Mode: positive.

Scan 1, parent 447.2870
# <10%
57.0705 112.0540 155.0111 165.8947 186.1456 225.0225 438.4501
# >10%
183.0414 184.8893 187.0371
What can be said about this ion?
Ion formula C28H40NaO3+; adduct and structure open. Class: Prenol lipids. This ion alone may not settle the call. (p = 0.97). Observed at 526 s.

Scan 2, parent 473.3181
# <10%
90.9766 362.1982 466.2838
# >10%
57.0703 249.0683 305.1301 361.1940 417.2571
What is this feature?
Ion C29H46O3P+, likely [M+H]+ of C29H45O3P; structure open. (p = 0.92). Observed at 534 s.
Candidates for C29H45O3P [M+H]+, with the chance of each: CC(C)(C)c1ccc(OP(C)(=O)Oc2ccc(C(C)(C)C)cc2C(C)(C)C)c(C(C)(C)C)c1: 0.25; bis(2,4-ditert-butylphenyl) methyl phosphite, COP(Oc1ccc(C(C)(C)C)cc1C(C)(C)C)Oc1ccc(C(C)(C)C)cc1C(C)(C)C: 0.14; Cc1cc(C(C)(C)C)c(OP(O)Oc2ccc(C(C)(C)C)cc2C(C)(C)C)c(C(C)(C)C)c1: 0.11; other: 0.50

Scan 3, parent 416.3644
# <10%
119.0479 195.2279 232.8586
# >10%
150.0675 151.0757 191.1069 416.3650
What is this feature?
Not annotated. Observed at 584 s.

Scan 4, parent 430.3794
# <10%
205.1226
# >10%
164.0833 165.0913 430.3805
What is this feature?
Unknown. Observed at 601 s.

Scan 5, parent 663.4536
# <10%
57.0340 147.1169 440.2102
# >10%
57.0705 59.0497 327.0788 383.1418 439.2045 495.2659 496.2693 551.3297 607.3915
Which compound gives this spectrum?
Unassigned. Observed at 621 s.

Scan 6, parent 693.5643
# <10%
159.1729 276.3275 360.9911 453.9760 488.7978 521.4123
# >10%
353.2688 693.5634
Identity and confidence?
Not annotated. Observed at 636 s.

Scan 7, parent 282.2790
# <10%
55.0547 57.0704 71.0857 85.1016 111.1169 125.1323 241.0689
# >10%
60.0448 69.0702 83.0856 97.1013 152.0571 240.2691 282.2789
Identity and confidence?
Ion formula C18H36NO+; adduct and structure open. (p = 1.00). Observed at 705 s.
Candidates, with the chance of each: N-[(E)-hexadec-2-enyl]acetamide, CCCCCCCCCCCCCC=CCNC(C)=O as [M+H]+: 0.44; N-[(2S,3R)-3-hydroxyhexadecan-2-yl]acetamide, CCCCCCCCCCCCCC(O)C(C)NC(C)=O as [M+H-H2O]+: 0.08; other: 0.48

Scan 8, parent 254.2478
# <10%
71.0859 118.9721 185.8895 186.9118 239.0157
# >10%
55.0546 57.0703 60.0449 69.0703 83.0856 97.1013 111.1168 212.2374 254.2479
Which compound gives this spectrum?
Ion formula C16H32NO+; adduct and structure open. (p = 1.00). Observed at 706 s.

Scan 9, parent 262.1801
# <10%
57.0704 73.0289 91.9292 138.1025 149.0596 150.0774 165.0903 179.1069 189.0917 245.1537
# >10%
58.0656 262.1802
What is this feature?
Ion formula C16H24NO2+; adduct and structure open. (p = 1.00). Observed at 707 s.

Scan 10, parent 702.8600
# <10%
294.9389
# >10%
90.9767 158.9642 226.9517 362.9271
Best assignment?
Unassigned. Observed at 707 s.

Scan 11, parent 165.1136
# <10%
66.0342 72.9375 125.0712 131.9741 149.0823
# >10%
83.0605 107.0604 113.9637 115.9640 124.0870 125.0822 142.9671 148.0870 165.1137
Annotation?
Ion formula C8H13N4+; adduct and structure open. (p = 1.00). Observed at 707 s.

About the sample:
Organism: Mus musculus
Instrument: Q Exactive
Run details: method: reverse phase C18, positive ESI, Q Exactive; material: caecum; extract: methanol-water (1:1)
Data set: ABX 3D Mouse Plates 1-16
Keywords: 3DMouse
MassIVE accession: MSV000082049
